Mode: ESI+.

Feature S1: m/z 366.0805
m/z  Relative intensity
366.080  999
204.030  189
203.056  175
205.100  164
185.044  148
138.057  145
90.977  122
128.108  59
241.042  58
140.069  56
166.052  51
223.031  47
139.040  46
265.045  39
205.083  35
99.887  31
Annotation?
C14H17NNaO9+; most likely C14H17NO9 as [M+Na]+. No structure assigned. Another ion of the same compound would help confirm this. Elutes at 1.4 min.
Peak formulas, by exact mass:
  366.080 C14H17NNaO9+ (precursor)
  205.083 C10H14NaO3+
  204.030 C10H6NO4+
  203.056 C8H11O6+
  185.044 C8H9O5+
  139.040 C8H6NNa+•
  128.108 C7H14NO+

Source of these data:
Organism or sample type: Zea mays with Bacillus subtilis
Mass spectrometer: Q-Exactive
Preparation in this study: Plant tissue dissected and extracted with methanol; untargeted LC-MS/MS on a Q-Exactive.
Extract: methanol
Treatment: Bacillus subtilis inoculation
Material: corn plant tissue
Project: Corn-Bacillus Interaction V
Tags: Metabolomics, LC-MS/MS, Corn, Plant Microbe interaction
